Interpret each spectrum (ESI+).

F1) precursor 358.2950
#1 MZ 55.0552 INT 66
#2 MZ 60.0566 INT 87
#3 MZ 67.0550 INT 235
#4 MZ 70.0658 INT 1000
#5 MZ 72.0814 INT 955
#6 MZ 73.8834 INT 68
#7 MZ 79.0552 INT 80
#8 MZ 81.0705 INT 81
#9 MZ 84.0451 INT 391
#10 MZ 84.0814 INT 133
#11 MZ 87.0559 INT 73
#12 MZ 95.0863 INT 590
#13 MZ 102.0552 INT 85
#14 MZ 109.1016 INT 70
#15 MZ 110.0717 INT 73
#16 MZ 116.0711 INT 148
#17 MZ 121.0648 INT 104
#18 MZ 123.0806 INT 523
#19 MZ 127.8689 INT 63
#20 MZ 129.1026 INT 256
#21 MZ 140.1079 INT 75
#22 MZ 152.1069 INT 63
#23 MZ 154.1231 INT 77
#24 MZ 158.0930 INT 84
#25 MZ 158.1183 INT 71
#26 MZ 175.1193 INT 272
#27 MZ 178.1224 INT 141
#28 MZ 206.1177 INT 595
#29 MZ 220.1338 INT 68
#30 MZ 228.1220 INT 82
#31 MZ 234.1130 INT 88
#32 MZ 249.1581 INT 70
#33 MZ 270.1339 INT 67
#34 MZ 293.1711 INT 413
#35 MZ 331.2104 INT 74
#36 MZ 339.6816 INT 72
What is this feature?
Ion formula C20H40NO4+; adduct and structure open. Elutes at 2.6 min.
Assigned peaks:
55.0552 C4H7+
67.0550 C5H7+
70.0658 C4H8N+
72.0814 C4H10N+
79.0552 C6H7+
81.0705 C6H9+
84.0451 C4H6NO+
84.0814 C5H10N+
95.0863 C7H11+
102.0552 C4H8NO2+
109.1016 C8H13+
116.0711 C5H10NO2+
121.0648 C8H9O+
123.0806 C8H11O+
140.1079 C8H14NO+
152.1069 C9H14NO+
154.1231 C9H16NO+
158.1183 C8H16NO2+
178.1224 C11H16NO+

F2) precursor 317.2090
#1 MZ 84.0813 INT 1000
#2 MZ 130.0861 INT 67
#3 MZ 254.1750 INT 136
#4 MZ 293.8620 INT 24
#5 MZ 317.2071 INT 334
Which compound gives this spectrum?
Likely formula C15H28N2O5 ([M+H]+, ion C15H29N2O5+). Likely class: Carboxylic acids and derivatives. Elutes at 2.9 min.
Candidates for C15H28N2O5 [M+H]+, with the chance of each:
9-[[(5S)-5-amino-5-carboxypentyl]amino]-9-oxononanoic acid, NC(CCCCNC(=O)CCCCCCCC(=O)O)C(=O)O 0.34
9-[[(1S)-5-amino-1-carboxypentyl]amino]-9-oxononanoic acid, NCCCCC(NC(=O)CCCCCCCC(=O)O)C(=O)O (in silico) 0.13
not listed 0.53
Assigned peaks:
84.0813 C5H10N+
130.0861 C6H12NO2+
254.1750 C14H24NO3+ loss of CH5NO2
317.2071 precursor

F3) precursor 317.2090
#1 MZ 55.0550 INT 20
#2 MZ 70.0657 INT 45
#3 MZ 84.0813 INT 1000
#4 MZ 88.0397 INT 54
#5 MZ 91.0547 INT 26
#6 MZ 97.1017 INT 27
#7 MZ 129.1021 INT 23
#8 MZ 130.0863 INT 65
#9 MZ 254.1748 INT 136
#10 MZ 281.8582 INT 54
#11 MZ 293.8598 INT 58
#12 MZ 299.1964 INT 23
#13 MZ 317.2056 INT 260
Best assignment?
Likely formula C15H28N2O5 ([M+H]+, ion C15H29N2O5+). Likely class: Carboxylic acids and derivatives. Elutes at 2.8 min.
Candidates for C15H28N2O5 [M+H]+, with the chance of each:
9-[[(5S)-5-amino-5-carboxypentyl]amino]-9-oxononanoic acid, NC(CCCCNC(=O)CCCCCCCC(=O)O)C(=O)O 0.34
9-[[(1S)-5-amino-1-carboxypentyl]amino]-9-oxononanoic acid, NCCCCC(NC(=O)CCCCCCCC(=O)O)C(=O)O (in silico) 0.13
not listed 0.53
Assigned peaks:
70.0657 C4H8N+
84.0813 C5H10N+
88.0397 C3H6NO2+
130.0863 C6H12NO2+
254.1748 C14H24NO3+ loss of CH5NO2
317.2056 precursor

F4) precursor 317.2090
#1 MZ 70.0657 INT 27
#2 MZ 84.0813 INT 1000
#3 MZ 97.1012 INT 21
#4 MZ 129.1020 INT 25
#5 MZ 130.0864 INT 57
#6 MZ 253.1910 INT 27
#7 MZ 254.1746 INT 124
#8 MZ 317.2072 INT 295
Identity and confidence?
Likely formula C15H28N2O5 ([M+H]+, ion C15H29N2O5+). Likely class: Carboxylic acids and derivatives. Elutes at 2.9 min.
Candidates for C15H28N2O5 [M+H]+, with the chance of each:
9-[[(5S)-5-amino-5-carboxypentyl]amino]-9-oxononanoic acid, NC(CCCCNC(=O)CCCCCCCC(=O)O)C(=O)O 0.34
9-[[(1S)-5-amino-1-carboxypentyl]amino]-9-oxononanoic acid, NCCCCC(NC(=O)CCCCCCCC(=O)O)C(=O)O (in silico) 0.13
not listed 0.53
Assigned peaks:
84.0813 C5H10N+
130.0864 C6H12NO2+
254.1746 C14H24NO3+ loss of CH5NO2
317.2072 precursor

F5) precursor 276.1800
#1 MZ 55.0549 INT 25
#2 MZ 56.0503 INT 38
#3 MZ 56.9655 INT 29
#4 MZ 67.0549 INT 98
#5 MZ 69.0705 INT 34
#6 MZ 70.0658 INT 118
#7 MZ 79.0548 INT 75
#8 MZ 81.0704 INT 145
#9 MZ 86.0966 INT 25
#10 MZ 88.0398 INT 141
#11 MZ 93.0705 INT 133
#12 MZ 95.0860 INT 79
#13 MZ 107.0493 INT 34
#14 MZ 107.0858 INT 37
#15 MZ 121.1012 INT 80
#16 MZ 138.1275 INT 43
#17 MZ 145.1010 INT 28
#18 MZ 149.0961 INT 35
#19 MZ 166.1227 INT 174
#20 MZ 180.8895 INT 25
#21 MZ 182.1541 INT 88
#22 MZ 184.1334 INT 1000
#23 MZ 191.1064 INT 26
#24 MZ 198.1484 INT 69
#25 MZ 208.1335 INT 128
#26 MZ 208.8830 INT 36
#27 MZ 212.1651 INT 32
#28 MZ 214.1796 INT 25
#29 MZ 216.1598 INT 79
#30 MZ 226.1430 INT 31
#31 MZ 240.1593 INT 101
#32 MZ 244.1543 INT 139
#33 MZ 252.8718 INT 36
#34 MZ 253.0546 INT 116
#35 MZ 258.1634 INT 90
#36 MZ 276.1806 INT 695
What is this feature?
Likely formula C13H25NO5 ([M+H]+, ion C13H26NO5+). Elutes at 3.4 min.
Assigned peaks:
67.0549 C5H7+
70.0658 C4H8N+
79.0548 C6H7+
81.0704 C6H9+
88.0398 C3H6NO2+
93.0705 C7H9+
95.0860 C7H11+
121.1012 C9H13+
138.1275 C9H16N+
166.1227 C10H16NO+
182.1541 C11H20NO+ loss of C2H6O4
184.1334 C10H18NO2+ loss of C3H8O3
198.1484 C11H20NO2+ loss of C2H6O3
208.1335 C12H18NO2+ loss of CH8O3
216.1598 C11H22NO3+ loss of C2H4O2
240.1593 C13H22NO3+ loss of 2 H2O
244.1543 C12H22NO4+ loss of CH4O
276.1806 precursor

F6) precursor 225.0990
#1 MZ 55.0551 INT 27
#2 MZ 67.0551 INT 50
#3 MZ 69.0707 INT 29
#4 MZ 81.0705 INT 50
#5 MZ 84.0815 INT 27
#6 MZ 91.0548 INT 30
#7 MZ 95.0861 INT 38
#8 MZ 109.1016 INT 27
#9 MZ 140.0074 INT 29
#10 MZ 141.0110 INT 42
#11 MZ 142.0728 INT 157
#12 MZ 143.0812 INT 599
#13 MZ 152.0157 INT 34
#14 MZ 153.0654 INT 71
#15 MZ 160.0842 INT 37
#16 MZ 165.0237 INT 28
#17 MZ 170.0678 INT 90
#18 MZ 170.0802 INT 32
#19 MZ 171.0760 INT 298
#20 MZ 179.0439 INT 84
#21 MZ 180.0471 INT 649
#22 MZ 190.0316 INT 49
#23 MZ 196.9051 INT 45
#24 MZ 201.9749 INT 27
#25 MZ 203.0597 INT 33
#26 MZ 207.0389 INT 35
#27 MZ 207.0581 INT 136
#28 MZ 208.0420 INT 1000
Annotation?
No confident match or formula. Elutes at 2.6 min.

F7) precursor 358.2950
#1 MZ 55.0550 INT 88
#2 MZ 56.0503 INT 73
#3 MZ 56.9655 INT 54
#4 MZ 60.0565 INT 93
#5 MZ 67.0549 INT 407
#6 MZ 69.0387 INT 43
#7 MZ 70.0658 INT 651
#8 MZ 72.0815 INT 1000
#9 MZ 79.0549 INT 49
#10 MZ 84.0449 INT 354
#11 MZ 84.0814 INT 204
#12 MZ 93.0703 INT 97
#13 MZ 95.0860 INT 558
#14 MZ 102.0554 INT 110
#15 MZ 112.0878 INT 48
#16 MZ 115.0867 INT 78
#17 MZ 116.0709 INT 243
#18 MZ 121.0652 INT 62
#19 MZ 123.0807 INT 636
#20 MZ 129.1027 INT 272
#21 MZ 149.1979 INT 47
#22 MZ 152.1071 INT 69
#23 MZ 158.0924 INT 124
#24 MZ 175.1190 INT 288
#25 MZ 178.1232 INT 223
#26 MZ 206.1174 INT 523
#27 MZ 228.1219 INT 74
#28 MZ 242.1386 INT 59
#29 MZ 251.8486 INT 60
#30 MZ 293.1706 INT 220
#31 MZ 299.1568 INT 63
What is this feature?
Ion formula C20H40NO4+; adduct and structure open. Elutes at 2.6 min.
Assigned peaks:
55.0550 C4H7+
56.0503 C3H6N+
67.0549 C5H7+
70.0658 C4H8N+
72.0815 C4H10N+
79.0549 C6H7+
84.0449 C4H6NO+
84.0814 C5H10N+
93.0703 C7H9+
95.0860 C7H11+
102.0554 C4H8NO2+
116.0709 C5H10NO2+
121.0652 C8H9O+
123.0807 C8H11O+
152.1071 C9H14NO+
178.1232 C11H16NO+

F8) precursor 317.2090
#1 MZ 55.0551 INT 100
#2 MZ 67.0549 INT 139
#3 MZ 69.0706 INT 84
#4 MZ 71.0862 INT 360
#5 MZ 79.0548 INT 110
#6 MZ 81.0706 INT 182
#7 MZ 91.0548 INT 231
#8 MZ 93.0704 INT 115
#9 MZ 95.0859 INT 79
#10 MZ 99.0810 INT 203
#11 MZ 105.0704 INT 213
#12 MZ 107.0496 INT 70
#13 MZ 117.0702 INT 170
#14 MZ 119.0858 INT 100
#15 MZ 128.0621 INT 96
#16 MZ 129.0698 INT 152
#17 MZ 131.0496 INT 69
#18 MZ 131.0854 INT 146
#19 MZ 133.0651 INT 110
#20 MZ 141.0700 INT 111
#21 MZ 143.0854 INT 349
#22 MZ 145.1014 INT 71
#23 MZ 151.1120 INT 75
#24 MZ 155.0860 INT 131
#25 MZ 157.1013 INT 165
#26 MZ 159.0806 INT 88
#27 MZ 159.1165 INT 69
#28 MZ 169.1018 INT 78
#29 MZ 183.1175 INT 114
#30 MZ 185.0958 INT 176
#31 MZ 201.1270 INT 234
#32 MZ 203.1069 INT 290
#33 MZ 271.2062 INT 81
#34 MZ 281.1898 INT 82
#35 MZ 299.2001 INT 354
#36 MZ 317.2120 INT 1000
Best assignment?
Ion formula C20H29O3+; adduct and structure open. Elutes at 4.8 min.
Assigned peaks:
55.0551 C4H7+
67.0549 C5H7+
69.0706 C5H9+
71.0862 C5H11+
79.0548 C6H7+
81.0706 C6H9+
91.0548 C7H7+
93.0704 C7H9+
95.0859 C7H11+
99.0810 C6H11O+
105.0704 C8H9+
107.0496 C7H7O+
117.0702 C9H9+
119.0858 C9H11+
129.0698 C10H9+
131.0496 C9H7O+
131.0854 C10H11+
133.0651 C9H9O+
141.0700 C11H9+
143.0854 C11H11+
145.1014 C11H13+
151.1120 C10H15O+
155.0860 C12H11+
157.1013 C12H13+
159.0806 C11H11O+
159.1165 C12H15+
169.1018 C13H13+
183.1175 C14H15+
185.0958 C13H13O+
201.1270 C14H17O+
203.1069 C13H15O2+
271.2062 C19H27O+ loss of CH2O2
281.1898 C20H25O+ loss of 2 H2O
299.2001 C20H27O2+ loss of H2O
317.2120 precursor

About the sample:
Sample origin: Papio
MS platform: Q Exactive
Preparation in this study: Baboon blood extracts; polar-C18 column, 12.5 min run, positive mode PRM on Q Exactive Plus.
Material: blood
Method: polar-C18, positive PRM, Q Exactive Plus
Dataset: Massive UTEP BB Pos PRM 04192019
